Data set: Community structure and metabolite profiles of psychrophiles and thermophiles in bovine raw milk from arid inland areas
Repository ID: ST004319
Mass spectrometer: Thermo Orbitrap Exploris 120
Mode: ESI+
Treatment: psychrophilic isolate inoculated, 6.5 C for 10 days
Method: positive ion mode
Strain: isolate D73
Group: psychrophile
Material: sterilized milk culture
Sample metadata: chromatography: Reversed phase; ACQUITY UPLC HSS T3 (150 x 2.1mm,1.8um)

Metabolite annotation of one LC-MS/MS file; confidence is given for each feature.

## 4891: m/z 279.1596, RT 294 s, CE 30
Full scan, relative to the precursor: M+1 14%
strong (>30%): 149.0235 [C8H5O3+]
medium (5-30%): 221.1158 219.0576 150.0270 81.0700 [C6H9+] 67.0545 [C5H7+] 57.0699 [C4H9+]
weak (<5%): 255.1180 225.9401 190.0508 178.7941 147.8112 123.1166 [C9H15+] 109.1013 [C8H13+] 95.0858 [C7H11+] 69.0697 [C5H9+]
ID: Formula C16H22O4, ion [M+H]+. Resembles Dibutyl phthalate (C(=O)(OCCCC)c1ccccc1C(=O)OCCCC) but not peak for peak; possibly an isomer. Alternative with the same formula: Diisobutyl phthalate (CC(C)COC(=O)c1ccccc1C(=O)OCC(C)C).

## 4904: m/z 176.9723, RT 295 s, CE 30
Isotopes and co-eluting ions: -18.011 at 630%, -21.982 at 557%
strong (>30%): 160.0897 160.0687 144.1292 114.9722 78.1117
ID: Unknown.

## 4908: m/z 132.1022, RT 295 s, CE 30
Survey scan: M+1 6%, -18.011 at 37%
strong (>30%): 88.0043 86.0966 [C5H12N+ (CH2O2 lost)]
medium (5-30%): 112.0183 111.0206 97.0098 89.0020 42.0340 [C2H4N+ (C4H10O2 lost)]
weak (<5%): 132.1024 [C6H14NO2+ (precursor)] 115.9648 98.0077 87.0995 78.9992 76.8830 69.0705 44.0497
ID: C6H14NO2+; most likely C6H13NO2 as [M+H]+. No structure assigned.
Chance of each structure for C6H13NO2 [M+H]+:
- 13% Leucine, CC(C)CC(N)C(=O)O
- 6% Isoleucine, CCC(C)C(N)C(=O)O
- 4% Norleucine, CCCCC(N)C(=O)O
- 77% other

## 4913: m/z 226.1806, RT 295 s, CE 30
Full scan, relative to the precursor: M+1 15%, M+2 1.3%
strong (>30%): 226.1823 [C13H24NO2+ (precursor)] 180.1747 [C12H22N+ (CH2O2 lost)] 163.1489 [C12H19+ (CH5NO2 lost)] 121.1015 [C9H13+] 107.0858 [C8H11+] 97.1015 [C7H13+] 95.0855 [C7H11+] 83.0857 [C6H11+] 81.0700 [C6H9+]
medium (5-30%): 181.1595 [C12H21O+ (CH3NO lost)] 138.1280 [C9H16N+ (C4H8O2 lost)] 124.1127 [C8H14N+] 97.0651 [C6H9O+] 93.0699 [C7H9+] 69.0702 [C5H9+] 67.0546 [C5H7+] 57.0702 [C4H9+] 55.0544 [C4H7+]
ID: Composition C13H24NO2+; not identified further.

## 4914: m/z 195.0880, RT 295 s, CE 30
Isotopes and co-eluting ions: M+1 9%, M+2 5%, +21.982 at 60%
strong (>30%): 153.0776 [C6H9N4O+ (C2H2O lost)] 135.0442 58.0652 [C3H8N+]
medium (5-30%): 154.9679 154.0806 136.0473 131.9512 126.9724 110.9771 92.9666 89.0597 67.0294 [C3H3N2+] 45.0337 [C2H5O+]
ID: Composition C8H11N4O2+; not identified further.

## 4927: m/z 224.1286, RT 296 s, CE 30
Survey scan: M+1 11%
strong (>30%): 224.1285 [C12H18NO3+ (precursor)] 165.0548 [C9H9O3+ (C3H9N lost)] 121.0650 [C8H9O+] 93.0701 [C7H9+] 58.0652 [C3H8N+]
medium (5-30%): 200.9727 179.9968 178.9914 177.9559 166.0600 159.9463 156.9829 155.9749 137.9644 79.0544 [C6H7+] 60.0809 [C3H10N+]
ID: Composition C12H18NO3+; not identified further.

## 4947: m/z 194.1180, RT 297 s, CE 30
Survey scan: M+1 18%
strong (>30%): 194.1178 [C11H16NO2+ (precursor)] 153.0776 135.0444 [C8H7O2+ (C3H9N lost)] 58.0653 [C3H8N+]
medium (5-30%): 89.0598 67.0295
weak (<5%): 136.0475 87.8698 48.9810 45.0336 [C2H5O+]
ID: Composition C11H16NO2+; not identified further.
Chance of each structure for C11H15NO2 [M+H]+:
- 20% 1,3-Benzodioxolylbutanamine, CCC(N)Cc1ccc2c(c1)OCO2
- 3% 3-[[ethyl(methyl)amino]methyl]benzoic acid, CCN(C)Cc1cccc(C(=O)O)c1
- 3% CNC(C)Cc1cccc(C(=O)O)c1 (in silico)
- 74% other

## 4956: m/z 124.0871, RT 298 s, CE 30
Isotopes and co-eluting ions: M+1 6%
strong (>30%): 124.0871 [C6H10N3+ (precursor)] 42.0339 [C2H4N+ (C4H6N2 lost)]
weak (<5%): 83.0605 [C4H7N2+ (C2H3N lost)] 59.0493
ID: C6H10N3+; most likely C6H9N3 as [M+H]+. No structure assigned.
Chance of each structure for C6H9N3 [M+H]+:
- 26% 2,4,6-trimethyl-1,3,5-triazine, Cc1nc(C)nc(C)n1
- 10% 3,3'-Iminobispropanenitrile, N#CCCNCCC#N
- 3% 2,5-dimethylpyrimidin-4-amine, Cc1ncc(C)c(N)n1
- 61% other

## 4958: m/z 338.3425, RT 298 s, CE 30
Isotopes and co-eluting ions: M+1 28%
strong (>30%): 206.2596 184.1693 [C11H22NO+] 111.1172 [C8H15+] 83.0858 [C6H11+] 81.0700 [C6H9+] 69.0702 [C5H9+] 57.0700 [C4H9+]
ID: C22H44NO+; most likely C22H43NO as [M+H]+. No structure assigned.

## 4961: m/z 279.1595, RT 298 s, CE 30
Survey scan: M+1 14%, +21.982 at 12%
strong (>30%): 149.0235 [C8H5O3+]
medium (5-30%): 279.1562 221.1146 219.0571 190.0502 95.0856 [C7H11+] 81.0697 [C6H9+] 57.0700 [C4H9+]
weak (<5%): 159.8311 150.0271 149.0461 148.0888 125.9531 123.1170 [C9H15+] 109.1010 [C8H13+] 67.0543 [C5H7+] 59.0492
ID: Tentative: Dibutyl phthalate (C16H22O4, [M+H]+), CCCCOC(=O)c1ccccc1C(=O)OCCCC, or a close isomer. The isomer Diisobutyl phthalate (CC(C)COC(=O)c1ccccc1C(=O)OCC(C)C) fits about as well.

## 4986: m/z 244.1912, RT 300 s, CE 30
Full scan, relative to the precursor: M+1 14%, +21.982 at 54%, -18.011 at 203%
strong (>30%): 226.1811 [C13H24NO2+ (H2O lost)] 180.1750 [C12H22N+ (CH2O2 + H2O lost)] 163.1488 [C12H19+ (CH7NO3 lost)]
medium (5-30%): 227.1852 226.2110 208.1717 198.1859 [C12H24NO+ (CH2O2 lost)] 181.1592 [C12H21O+ (CH5NO2 lost)] 173.1328 [C13H17+ (H9NO3 lost)] 140.1438 [C9H18N+] 121.1014 [C9H13+] 107.0859 [C8H11+] 97.1015 [C7H13+] 95.0858 [C7H11+] 83.0859 [C6H11+] 81.0701 [C6H9+] 58.0654 [C3H8N+] 57.0701 [C4H9+]
ID: C13H26NO3+; most likely C13H25NO3 as [M+H]+. No structure assigned.
Chance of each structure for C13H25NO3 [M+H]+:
- 21% 13-amino-13-oxotridecanoic acid, NC(=O)CCCCCCCCCCCC(=O)O (in silico)
- 79% other

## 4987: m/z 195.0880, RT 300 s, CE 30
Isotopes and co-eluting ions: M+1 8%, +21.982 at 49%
strong (>30%): 153.0775 [C6H9N4O+ (C2H2O lost)] 135.0444
medium (5-30%): 154.0808 140.0945 136.0479 131.9516 126.9719 89.0601 67.0294 [C3H3N2+] 58.0653 [C3H8N+] 45.0336 [C2H5O+]
ID: Composition C8H11N4O2+; not identified further.

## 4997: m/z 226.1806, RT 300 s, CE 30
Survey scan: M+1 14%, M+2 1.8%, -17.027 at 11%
strong (>30%): 226.1833 180.1747 [C12H22N+ (CH2O2 lost)] 163.1490 [C12H19+ (CH5NO2 lost)] 97.1016 [C7H13+] 97.0647 [C6H9O+] 95.0857 [C7H11+] 83.0857 [C6H11+] 81.0702 [C6H9+]
medium (5-30%): 173.1321 [C13H17+ (2 H2O + NH3 lost)] 139.1472 128.0444 116.0012 110.0958 [C7H12N+] 74.0804 69.0702 [C5H9+] 57.0699 [C4H9+]
ID: Composition C13H24NO2+; not identified further.

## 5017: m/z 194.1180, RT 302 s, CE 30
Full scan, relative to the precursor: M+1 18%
strong (>30%): 194.1177 [C11H16NO2+ (precursor)] 153.0775 135.0443 [C8H7O2+ (C3H9N lost)]
medium (5-30%): 136.0480 58.0653 [C3H8N+] 45.0336 [C2H5O+]
weak (<5%): 89.0600 86.9154 67.0294
ID: Composition C11H16NO2+; not identified further.
Chance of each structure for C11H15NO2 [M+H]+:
- 9% 1,3-Benzodioxolylbutanamine, CCC(N)Cc1ccc2c(c1)OCO2
- 4% CNC(C)Cc1cccc(C(=O)O)c1 (in silico)
- 87% other

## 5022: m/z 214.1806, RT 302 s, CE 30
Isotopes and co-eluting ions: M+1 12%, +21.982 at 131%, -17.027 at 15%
strong (>30%): 95.0853 [C7H11+]
medium (5-30%): 161.1337 [C12H17+ (2 H2O + NH3 lost)] 109.1011 [C8H13+] 68.9290
ID: Composition C12H24NO2+; not identified further.

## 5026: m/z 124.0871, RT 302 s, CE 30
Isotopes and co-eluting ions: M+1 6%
strong (>30%): 124.0871 [C6H10N3+ (precursor)] 42.0340 [C2H4N+ (C4H6N2 lost)]
weak (<5%): 83.0605 [C4H7N2+ (C2H3N lost)] 59.0492
ID: C6H10N3+; most likely C6H9N3 as [M+H]+. No structure assigned.
Chance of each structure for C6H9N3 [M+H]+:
- 26% 2,4,6-trimethyl-1,3,5-triazine, Cc1nc(C)nc(C)n1
- 10% 3,3'-Iminobispropanenitrile, N#CCCNCCC#N
- 3% 2,5-dimethylpyrimidin-4-amine, Cc1ncc(C)c(N)n1
- 61% other

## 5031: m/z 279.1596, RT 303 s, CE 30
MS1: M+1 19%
strong (>30%): 149.0237 [C8H5O3+]
medium (5-30%): 279.1567 [C16H23O4+ (precursor)] 219.0577 150.0269 95.0855 [C7H11+] 81.0700 [C6H9+] 69.0699 [C5H9+] 59.0493 57.0700 [C4H9+]
weak (<5%): 245.1619 229.2126 190.0502 156.0861 123.1168 [C9H15+] 109.1015 [C8H13+] 87.0807 78.0437 67.0544 [C5H7+]
ID: Formula C16H22O4, ion [M+H]+. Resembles Dibutyl phthalate (CCCCOC(=O)c1ccccc1C(=O)OCCCC) but not peak for peak; possibly an isomer. Ambiguous: Diisobutyl phthalate (CC(C)COC(=O)c1ccccc1C(=O)OCC(C)C) fits too.

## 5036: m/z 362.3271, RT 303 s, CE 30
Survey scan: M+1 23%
strong (>30%): 362.3271 [C20H44NO4+ (precursor)]
medium (5-30%): 274.2748 [C16H36NO2+ (C4H8O2 lost)] 194.1391 [C8H20NO4+] 132.1021 [C6H14NO2+]
weak (<5%): 318.2997 275.2783 256.2639 [C16H34NO+] 202.1078 176.1285 [C8H18NO3+] 143.0943 123.1171 [C9H15+] 114.0914 [C6H12NO+] 102.0916 [C5H12NO+] 88.0758 [C4H10NO+] 88.0396 [C3H6NO2+] 84.0807 [C5H10N+] 81.0701 [C6H9+] 57.0700 [C4H9+]
ID: C20H44NO4+; most likely C20H44NO4 as [M]+. No structure assigned. Likely class: Organooxygen compounds.
Chance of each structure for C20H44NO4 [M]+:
- 22% CCCCCCCCCCCC[N+](CCO)(CCO)CCOCCO (in silico)
- 78% other

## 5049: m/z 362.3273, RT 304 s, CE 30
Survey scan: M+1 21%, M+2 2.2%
strong (>30%): 362.3275 [C20H44NO4+ (precursor)]
medium (5-30%): 194.1396 [C8H20NO4+] 132.1019 [C6H14NO2+]
weak (<5%): 274.2777 256.2641 [C16H34NO+] 176.1293 [C8H18NO3+] 147.8314 123.1166 [C9H15+] 100.1198 88.0758 [C4H10NO+]
ID: C20H44NO4+; most likely C20H44NO4 as [M]+. No structure assigned.
Chance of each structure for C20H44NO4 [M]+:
- 22% CCCCCCCCCCCC[N+](CCO)(CCO)CCOCCO (in silico)
- 78% other

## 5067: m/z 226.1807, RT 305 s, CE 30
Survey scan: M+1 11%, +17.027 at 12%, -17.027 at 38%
strong (>30%): 220.9693 209.1561 180.1747 [C12H22N+ (CH2O2 lost)] 121.1017 [C9H13+] 107.0856 [C8H11+] 95.0860 [C7H11+] 83.0861 [C6H11+] 81.0699 [C6H9+] 66.0051
ID: Composition C13H24NO2+; not identified further.

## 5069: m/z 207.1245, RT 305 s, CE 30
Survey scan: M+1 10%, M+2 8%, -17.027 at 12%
strong (>30%): 165.1141 [C8H13N4+ (C2H2O lost)] 124.0875 [C6H10N3+ (C4H5NO lost)] 115.9646
medium (5-30%): 149.0598 83.0606 [C4H7N2+]
ID: Composition C10H15N4O+; not identified further.

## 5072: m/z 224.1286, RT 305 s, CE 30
strong (>30%): 224.1288 [C12H18NO3+ (precursor)] 177.9566 165.0548 [C9H9O3+ (C3H9N lost)] 155.9748 121.0648 [C8H9O+] 93.0701 [C7H9+]
medium (5-30%): 200.9729 182.9630 178.9914 166.0588 159.9466 156.9836 137.9647 79.0544 [C6H7+] 60.0811 [C3H10N+] 58.0651 [C3H8N+]
ID: Composition C12H18NO3+; not identified further.

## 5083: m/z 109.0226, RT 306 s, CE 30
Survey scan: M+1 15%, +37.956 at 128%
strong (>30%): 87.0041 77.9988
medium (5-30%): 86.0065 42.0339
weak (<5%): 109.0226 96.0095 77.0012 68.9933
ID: No confident match or formula.

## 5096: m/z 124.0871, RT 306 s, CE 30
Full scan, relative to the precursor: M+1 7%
strong (>30%): 124.0871 [C6H10N3+ (precursor)] 42.0340 [C2H4N+ (C4H6N2 lost)]
weak (<5%): 83.0606 [C4H7N2+ (C2H3N lost)] 59.0493
ID: Composition C6H10N3+; not identified further.

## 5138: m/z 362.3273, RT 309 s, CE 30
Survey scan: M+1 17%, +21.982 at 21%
strong (>30%): 362.3272 [C20H44NO4+ (precursor)] 256.2639 [C16H34NO+]
medium (5-30%): 344.3167 [C20H42NO3+ (H2O lost)] 300.2910 [C18H38NO2+ (C2H6O2 lost)] 257.2669 88.0756 [C4H10NO+]
weak (<5%): 345.3244 256.2287 102.0916
ID: C20H44NO4+; most likely C20H43NO4 as [M+H]+. No structure assigned.
Chance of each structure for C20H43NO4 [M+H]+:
- 15% CCCCCCCCCCCCN(CCO)CCOCCOCCO (in silico)
- 6% CCCCCCCCCCCCN(CCOCCO)CCOCCO
- 79% other

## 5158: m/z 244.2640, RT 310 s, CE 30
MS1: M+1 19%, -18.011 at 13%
strong (>30%): 244.2642 [C15H34NO+ (precursor)] 71.0856 [C5H11+] 62.0602 [C2H8NO+] 57.0700 [C4H9+]
medium (5-30%): 141.9280 85.1014 [C6H13+] 62.9231
ID: Composition C15H34NO+; not identified further.

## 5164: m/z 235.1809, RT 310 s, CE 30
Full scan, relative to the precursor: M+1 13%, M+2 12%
strong (>30%): 86.0965 [C5H12N+]
medium (5-30%): 132.0696 105.9415 75.9011
ID: C14H23N2O+; most likely C14H22N2O as [M+H]+. No structure assigned.

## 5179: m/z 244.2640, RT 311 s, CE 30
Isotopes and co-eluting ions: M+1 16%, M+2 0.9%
strong (>30%): 244.2639 [C15H34NO+ (precursor)] 71.0857 [C5H11+] 62.0602 [C2H8NO+] 57.0700 [C4H9+]
medium (5-30%): 85.1014 [C6H13+] 72.0891 58.0733
weak (<5%): 86.1048 63.0636
ID: Composition C15H34NO+; not identified further.

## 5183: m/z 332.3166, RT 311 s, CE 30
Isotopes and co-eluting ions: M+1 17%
strong (>30%): 332.3176 [C19H42NO3+ (precursor)]
medium (5-30%): 314.3018 270.2792 [C17H36NO+ (C2H6O2 lost)] 150.1126 [C6H16NO3+] 114.0729 88.0760 [C4H10NO+] 85.1016 [C6H13+] 71.0861 [C5H11+] 57.0700 [C4H9+]
ID: Composition C19H42NO3+; not identified further.
